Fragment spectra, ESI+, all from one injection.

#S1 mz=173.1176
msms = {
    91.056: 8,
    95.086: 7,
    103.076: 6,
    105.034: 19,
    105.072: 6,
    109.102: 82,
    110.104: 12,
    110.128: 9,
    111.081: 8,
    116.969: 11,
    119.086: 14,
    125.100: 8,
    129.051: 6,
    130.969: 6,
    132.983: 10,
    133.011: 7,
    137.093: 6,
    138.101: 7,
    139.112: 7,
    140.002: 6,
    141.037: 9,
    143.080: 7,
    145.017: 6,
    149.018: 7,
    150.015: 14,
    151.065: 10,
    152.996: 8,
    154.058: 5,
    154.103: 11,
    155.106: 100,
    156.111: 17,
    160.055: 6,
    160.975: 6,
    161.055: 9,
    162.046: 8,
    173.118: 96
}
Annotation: Likely formula C9H16O3 ([M+H]+, ion C9H17O3+). (p = 0.91). Eluted at 204 s.
Peaks:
- 173.118 C9H17O3+ precursor
- 155.106 C9H15O2+ (H2O lost)
- 119.086 C9H11+ (3 H2O lost)
- 111.081 C7H11O+ (C2H6O2 lost)
- 109.102 C8H13+ (CH2O2 + H2O lost)
- 103.076 C5H11O2+ (C4H6O lost)
- 95.086 C7H11+ (C2H6O3 lost)

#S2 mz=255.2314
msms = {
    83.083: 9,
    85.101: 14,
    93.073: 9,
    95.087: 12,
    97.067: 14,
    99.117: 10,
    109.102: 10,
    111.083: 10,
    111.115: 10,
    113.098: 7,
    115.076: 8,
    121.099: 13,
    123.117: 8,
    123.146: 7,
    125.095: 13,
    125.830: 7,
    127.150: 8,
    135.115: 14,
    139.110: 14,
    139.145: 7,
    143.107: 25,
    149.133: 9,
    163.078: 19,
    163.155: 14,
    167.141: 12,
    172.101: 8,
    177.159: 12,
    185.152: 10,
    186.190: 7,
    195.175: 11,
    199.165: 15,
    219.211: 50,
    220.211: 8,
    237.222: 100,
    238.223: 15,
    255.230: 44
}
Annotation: The ion is C16H31O2+. (p = 0.98). Eluted at 435 s.
Chance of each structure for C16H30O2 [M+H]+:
- 5-hexadecanolide, CCCCCCCCCCCC1CCCC(=O)O1: 13%
- something else: 87%
Peaks:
- 255.230 C16H31O2+ precursor
- 237.222 C16H29O+ (H2O lost)
- 219.211 C16H27+ (2 H2O lost)
- 195.175 C13H23O+ (C3H8O lost)
- 185.152 C11H21O2+ (C5H10 lost)
- 143.107 C8H15O2+
- 139.110 C9H15O+
- 127.150 C9H19+
- 125.095 C8H13O+
- 123.117 C9H15+
- 115.076 C6H11O2+
- 113.098 C7H13O+
- 109.102 C8H13+
- 99.117 C7H15+
- 95.087 C7H11+
- 85.101 C6H13+

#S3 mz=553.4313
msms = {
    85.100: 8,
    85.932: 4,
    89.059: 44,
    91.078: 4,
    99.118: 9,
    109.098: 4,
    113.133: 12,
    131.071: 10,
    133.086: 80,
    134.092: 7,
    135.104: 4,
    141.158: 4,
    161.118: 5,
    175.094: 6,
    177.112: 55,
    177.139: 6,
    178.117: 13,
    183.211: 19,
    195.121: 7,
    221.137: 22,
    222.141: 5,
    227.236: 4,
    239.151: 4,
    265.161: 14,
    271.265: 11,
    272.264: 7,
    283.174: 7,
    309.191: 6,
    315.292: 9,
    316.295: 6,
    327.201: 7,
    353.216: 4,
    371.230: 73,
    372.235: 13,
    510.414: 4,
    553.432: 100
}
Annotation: Likely formula C29H60O9 ([M+H]+, ion C29H61O9+). Class: Organooxygen compounds. (p = 0.96). Eluted at 418 s.
Chance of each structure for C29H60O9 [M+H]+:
- CCCCCCCCCCCCCOCCOCCOCCOCCOCCOCCOCCOCCO: 36%
- CC(C)CCCCCCCCCCOCCOCCOCCOCCOCCOCCOCCOCCO: 5%
- something else: 59%
Peaks:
- 553.432 C29H61O9+ precursor
- 371.230 C16H35O9+
- 353.216 C16H33O8+
- 327.201 C14H31O8+
- 315.292 C19H39O3+
- 309.191 C14H29O7+
- 283.174 C12H27O7+
- 271.265 C17H35O2+
- 239.151 C10H23O6+
- 227.236 C15H31O+
- 221.137 C10H21O5+
- 195.121 C8H19O5+
- 183.211 C13H27+
- 177.112 C8H17O4+
- 161.118 C8H17O3+
- 133.086 C6H13O3+
- 131.071 C6H11O3+
- 113.133 C8H17+
- 99.118 C7H15+
- 89.059 C4H9O2+
- 85.100 C6H13+

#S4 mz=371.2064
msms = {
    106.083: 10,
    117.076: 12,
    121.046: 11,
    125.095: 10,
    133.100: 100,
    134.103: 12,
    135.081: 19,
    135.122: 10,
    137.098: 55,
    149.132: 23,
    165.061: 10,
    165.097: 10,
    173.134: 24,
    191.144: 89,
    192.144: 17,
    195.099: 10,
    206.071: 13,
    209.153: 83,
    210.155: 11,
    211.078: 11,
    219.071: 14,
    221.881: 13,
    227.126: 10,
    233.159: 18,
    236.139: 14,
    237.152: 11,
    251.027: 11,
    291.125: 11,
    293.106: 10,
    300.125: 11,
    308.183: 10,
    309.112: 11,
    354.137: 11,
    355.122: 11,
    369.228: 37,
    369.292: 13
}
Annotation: The ion is C19H31O7+. (p = 0.93). Eluted at 186 s.
Peaks:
- 291.125 C16H19O5+ (C3H12O2 lost)
- 227.126 C12H19O4+
- 209.153 C13H21O2+
- 191.144 C13H19O+
- 173.134 C13H17+
- 149.132 C11H17+
- 135.081 C9H11O+
- 133.100 C10H13+
- 125.095 C8H13O+

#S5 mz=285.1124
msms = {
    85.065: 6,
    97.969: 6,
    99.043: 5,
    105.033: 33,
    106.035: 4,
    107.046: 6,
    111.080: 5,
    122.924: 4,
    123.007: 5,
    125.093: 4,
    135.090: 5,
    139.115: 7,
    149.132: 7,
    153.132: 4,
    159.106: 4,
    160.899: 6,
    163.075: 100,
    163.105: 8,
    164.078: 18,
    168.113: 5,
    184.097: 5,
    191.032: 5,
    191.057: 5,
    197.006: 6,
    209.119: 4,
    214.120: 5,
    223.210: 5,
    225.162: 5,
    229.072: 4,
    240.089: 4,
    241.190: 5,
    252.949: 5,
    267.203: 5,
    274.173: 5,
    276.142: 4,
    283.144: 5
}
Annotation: Likely formula C17H16O4 ([M+H]+, ion C17H17O4+). (p = 0.98). Eluted at 358 s.
Chance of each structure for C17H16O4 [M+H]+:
- CC(COC(=O)c1ccccc1)OC(=O)c1ccccc1: 50%
- 3-benzoyloxypropyl benzoate, O=C(OCCCOC(=O)c1ccccc1)c1ccccc1: 20%
- something else: 30%
Peaks:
- 191.032 C10H7O4+ (C7H10 lost)
- 163.075 C10H11O2+
- 111.080 C7H11O+
- 105.033 C7H5O+
- 99.043 C5H7O2+
- 85.065 C5H9O+

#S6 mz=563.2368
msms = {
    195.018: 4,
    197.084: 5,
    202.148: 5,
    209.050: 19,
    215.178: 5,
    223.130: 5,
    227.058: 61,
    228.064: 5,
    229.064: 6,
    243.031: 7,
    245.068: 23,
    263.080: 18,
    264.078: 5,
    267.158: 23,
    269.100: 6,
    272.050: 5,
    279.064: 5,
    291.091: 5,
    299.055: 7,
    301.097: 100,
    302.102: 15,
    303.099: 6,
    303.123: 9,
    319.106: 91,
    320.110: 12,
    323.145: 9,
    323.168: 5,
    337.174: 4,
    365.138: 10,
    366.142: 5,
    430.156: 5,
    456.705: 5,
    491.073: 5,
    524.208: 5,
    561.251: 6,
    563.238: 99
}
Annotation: Best formula C32H32F2N2O5 as [M+H]+; not identified further. Eluted at 184 s.
Peaks:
- 563.238 C32H33F2N2O5+ precursor
- 303.123 C17H19O5+
- 263.080 C16H11N2O2+
- 243.031 C13H7O5+
- 215.178 C16H23+

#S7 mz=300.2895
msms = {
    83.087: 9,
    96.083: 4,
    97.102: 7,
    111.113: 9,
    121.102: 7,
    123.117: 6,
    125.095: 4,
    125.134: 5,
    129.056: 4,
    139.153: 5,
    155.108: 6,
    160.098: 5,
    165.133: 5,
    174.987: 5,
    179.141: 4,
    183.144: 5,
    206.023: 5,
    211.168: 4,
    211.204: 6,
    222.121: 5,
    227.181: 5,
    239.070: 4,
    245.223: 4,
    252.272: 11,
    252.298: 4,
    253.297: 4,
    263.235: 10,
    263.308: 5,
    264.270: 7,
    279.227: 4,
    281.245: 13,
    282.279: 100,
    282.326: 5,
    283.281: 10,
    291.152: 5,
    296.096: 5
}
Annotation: The ion is C18H38NO2+. (p = 1.00). Eluted at 339 s.
Peaks:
- 282.279 C18H36NO+ (H2O lost)
- 264.270 C18H34N+ (2 H2O lost)
- 211.204 C14H27O+ (C4H11NO lost)
- 155.108 C9H15O2+
- 125.134 C9H17+
- 123.117 C9H15+
- 121.102 C9H13+
- 97.102 C7H13+
- 83.087 C6H11+

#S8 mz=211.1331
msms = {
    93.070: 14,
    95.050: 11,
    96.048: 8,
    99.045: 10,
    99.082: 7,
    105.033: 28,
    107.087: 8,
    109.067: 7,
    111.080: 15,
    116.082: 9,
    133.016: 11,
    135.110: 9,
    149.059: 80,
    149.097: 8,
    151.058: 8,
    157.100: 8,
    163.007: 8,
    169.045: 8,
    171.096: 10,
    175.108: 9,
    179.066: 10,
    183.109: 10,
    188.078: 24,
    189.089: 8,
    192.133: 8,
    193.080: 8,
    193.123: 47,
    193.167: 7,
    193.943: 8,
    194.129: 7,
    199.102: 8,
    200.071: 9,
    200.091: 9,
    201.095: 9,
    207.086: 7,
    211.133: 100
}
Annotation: The ion is C12H19O3+. (p = 0.98). Eluted at 273 s.
Peaks:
- 211.133 C12H19O3+ precursor
- 193.123 C12H17O2+ (H2O lost)
- 157.100 C12H13+ (3 H2O lost)
- 149.097 C10H13O+ (C2H6O2 lost)
- 149.059 C9H9O2+ (C3H10O lost)
- 111.080 C7H11O+
- 107.087 C8H11+
- 105.033 C7H5O+
- 99.045 C5H7O2+
- 95.050 C6H7O+
- 93.070 C7H9+

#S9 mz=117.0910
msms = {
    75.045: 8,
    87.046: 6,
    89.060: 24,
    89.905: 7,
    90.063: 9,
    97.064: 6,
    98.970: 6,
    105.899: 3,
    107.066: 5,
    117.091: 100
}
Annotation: Likely formula C6H12O2 ([M+H]+, ion C6H13O2+). Class: Fatty Acyls. (p = 0.94). Eluted at 209 s.
Chance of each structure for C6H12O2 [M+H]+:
- hexanoate, CCCCCC(=O)O: 37%
- 4-Methylvaleric acid, CC(C)CCC(=O)O: 7%
- 2-Methylvaleric Acid, CCCC(C)C(=O)O: 4%
- 2,2-dimethylbutyric acid, CCC(C)(C)C(=O)O: 3%
- 2-ethylbutyric acid, CCC(CC)C(=O)O: 3%
- something else: 46%
Peaks:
- 117.091 C6H13O2+ precursor
- 89.060 C4H9O2+ (C2H4 lost)
- 87.046 C4H7O2+ (C2H6 lost)
- 75.045 C3H7O2+ (C3H6 lost)

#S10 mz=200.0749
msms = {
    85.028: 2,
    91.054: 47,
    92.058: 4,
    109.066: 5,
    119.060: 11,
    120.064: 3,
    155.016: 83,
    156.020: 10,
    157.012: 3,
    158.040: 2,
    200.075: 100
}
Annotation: The ion is C9H14NO2S+. Class: Benzene and substituted derivatives. (p = 1.00). Eluted at 231 s.
Peaks:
- 200.075 C9H14NO2S+ precursor
- 155.016 C7H7O2S+ (C2H7N lost)
- 109.066 C7H9O+ (C2H5NOS lost)
- 91.054 C7H7+

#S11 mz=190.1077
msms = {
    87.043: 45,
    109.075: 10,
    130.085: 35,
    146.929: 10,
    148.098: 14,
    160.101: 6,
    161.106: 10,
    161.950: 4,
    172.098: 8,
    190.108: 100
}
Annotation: The ion is C8H16NO4+. (p = 0.98). Eluted at 565 s.
Peaks:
- 190.108 C8H16NO4+ precursor
- 172.098 C8H14NO3+ (H2O lost)
- 148.098 C6H14NO3+ (C2H2O lost)
- 130.085 C6H12NO2+ (C2H4O2 lost)
- 87.043 C4H7O2+

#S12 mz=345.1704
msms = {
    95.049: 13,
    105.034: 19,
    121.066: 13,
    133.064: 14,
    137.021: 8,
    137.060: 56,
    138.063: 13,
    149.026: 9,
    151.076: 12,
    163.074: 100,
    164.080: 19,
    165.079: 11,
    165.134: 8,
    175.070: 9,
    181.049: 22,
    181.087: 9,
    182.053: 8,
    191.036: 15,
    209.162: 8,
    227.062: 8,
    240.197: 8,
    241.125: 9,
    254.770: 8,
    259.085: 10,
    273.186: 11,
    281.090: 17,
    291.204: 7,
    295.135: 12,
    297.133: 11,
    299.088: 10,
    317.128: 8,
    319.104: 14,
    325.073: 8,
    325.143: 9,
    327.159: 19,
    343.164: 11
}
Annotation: The ion is C20H25O5+. (p = 1.00). Eluted at 182 s.
Chance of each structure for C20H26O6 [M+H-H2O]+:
- Secoisolariciresinol, COc1cc(CC(CO)C(CO)Cc2ccc(O)c(OC)c2)ccc1O: 18%
- something else: 82%
Peaks:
- 327.159 C20H23O4+ (H2O lost)
- 295.135 C19H19O3+ (CH6O2 lost)
- 273.186 C18H25O2+ (C2O3 lost)
- 181.087 C10H13O3+
- 181.049 C9H9O4+
- 163.074 C10H11O2+
- 151.076 C9H11O2+
- 137.060 C8H9O2+
- 133.064 C9H9O+
- 121.066 C8H9O+
- 105.034 C7H5O+
- 95.049 C6H7O+

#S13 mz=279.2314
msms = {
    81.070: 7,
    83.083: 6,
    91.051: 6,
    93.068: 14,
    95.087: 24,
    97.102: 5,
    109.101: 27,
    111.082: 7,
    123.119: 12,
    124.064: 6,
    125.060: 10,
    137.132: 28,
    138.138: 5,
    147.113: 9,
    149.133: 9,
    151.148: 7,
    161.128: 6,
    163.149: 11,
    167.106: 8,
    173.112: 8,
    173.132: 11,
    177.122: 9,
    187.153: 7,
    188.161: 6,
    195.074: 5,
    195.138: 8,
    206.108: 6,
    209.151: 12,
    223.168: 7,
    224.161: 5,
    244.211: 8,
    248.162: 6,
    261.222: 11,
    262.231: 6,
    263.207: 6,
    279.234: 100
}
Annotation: The ion is C18H31O2+. (p = 0.98). Eluted at 360 s.
Peaks:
- 279.234 C18H31O2+ precursor
- 261.222 C18H29O+ (H2O lost)
- 223.168 C14H23O2+ (C4H8 lost)
- 195.138 C12H19O2+ (C6H12 lost)
- 167.106 C10H15O2+
- 163.149 C12H19+
- 151.148 C11H19+
- 149.133 C11H17+
- 137.132 C10H17+
- 125.060 C7H9O2+
- 111.082 C7H11O+
- 109.101 C8H13+
- 97.102 C7H13+
- 95.087 C7H11+
- 93.068 C7H9+
- 81.070 C6H9+

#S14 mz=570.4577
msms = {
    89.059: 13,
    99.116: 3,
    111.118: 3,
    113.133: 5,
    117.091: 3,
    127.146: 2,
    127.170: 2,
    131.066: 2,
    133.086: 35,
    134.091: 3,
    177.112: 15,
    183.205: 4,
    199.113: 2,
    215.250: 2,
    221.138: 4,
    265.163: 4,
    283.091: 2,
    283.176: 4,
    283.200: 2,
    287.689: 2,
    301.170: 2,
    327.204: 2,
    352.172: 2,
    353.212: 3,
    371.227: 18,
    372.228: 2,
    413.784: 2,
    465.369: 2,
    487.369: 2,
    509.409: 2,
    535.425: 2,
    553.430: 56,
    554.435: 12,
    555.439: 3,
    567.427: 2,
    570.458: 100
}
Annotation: Likely formula C29H60O9 ([M+NH4]+, ion C29H64NO9+). Class: Organooxygen compounds. (p = 0.94). Eluted at 407 s.
Chance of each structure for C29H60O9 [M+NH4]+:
- CCCCCCCCCCCCCOCCOCCOCCOCCOCCOCCOCCOCCO: 33%
- CC(C)CCCCCCCCCCOCCOCCOCCOCCOCCOCCOCCOCCO: 7%
- something else: 60%
Peaks:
- 570.458 C29H64NO9+ precursor
- 553.430 C29H61O9+ (NH3 lost)
- 535.425 C29H59O8+ (H2O + NH3 lost)
- 371.227 C16H35O9+
- 283.176 C12H27O7+
- 265.163 C12H25O6+
- 221.138 C10H21O5+
- 177.112 C8H17O4+
- 133.086 C6H13O3+
- 117.091 C6H13O2+
- 113.133 C8H17+
- 111.118 C8H15+
- 99.116 C7H15+
- 89.059 C4H9O2+

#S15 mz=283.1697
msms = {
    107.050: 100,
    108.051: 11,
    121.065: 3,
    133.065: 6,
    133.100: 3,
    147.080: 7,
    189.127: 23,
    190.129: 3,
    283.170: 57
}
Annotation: The ion is C19H23O2+. (p = 1.00). Eluted at 268 s.
Chance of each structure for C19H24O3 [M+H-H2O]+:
- Centrolobol, Oc1ccc(CCCCC(O)CCc2ccc(O)cc2)cc1: 10%
- something else: 90%
Peaks:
- 283.170 C19H23O2+ precursor
- 189.127 C13H17O+ (C6H6O lost)
- 147.080 C10H11O+
- 133.065 C9H9O+
- 107.050 C7H7O+

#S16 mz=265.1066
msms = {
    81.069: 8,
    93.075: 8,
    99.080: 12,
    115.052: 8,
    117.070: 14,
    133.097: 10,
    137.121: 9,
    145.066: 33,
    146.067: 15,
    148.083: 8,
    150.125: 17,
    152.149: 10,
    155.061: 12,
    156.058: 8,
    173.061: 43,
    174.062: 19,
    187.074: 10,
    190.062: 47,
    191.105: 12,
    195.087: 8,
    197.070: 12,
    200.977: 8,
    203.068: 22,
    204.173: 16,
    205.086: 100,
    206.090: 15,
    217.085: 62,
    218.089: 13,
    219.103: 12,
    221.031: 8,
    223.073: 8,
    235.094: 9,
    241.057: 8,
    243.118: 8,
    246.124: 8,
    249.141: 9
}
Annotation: The ion is C14H17O5+. (p = 1.00). Eluted at 225 s.
Peaks:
- 219.103 C13H15O3+ (CH2O2 lost)
- 217.085 C13H13O3+ (CH4O2 lost)
- 205.086 C12H13O3+ (C2H4O2 lost)
- 187.074 C12H11O2+ (C2H6O3 lost)
- 173.061 C11H9O2+ (C3H8O3 lost)
- 145.066 C10H9O+
- 117.070 C9H9+
- 99.080 C6H11O+
- 81.069 C6H9+

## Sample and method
Species: Homo sapiens
Acquired on: maXis (Bruker Daltonics maXis series)
Preparation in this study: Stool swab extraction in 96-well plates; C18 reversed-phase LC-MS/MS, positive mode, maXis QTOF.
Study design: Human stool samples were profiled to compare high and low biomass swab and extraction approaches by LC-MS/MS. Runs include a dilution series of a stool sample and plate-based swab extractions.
Run details: material: human stool
Study: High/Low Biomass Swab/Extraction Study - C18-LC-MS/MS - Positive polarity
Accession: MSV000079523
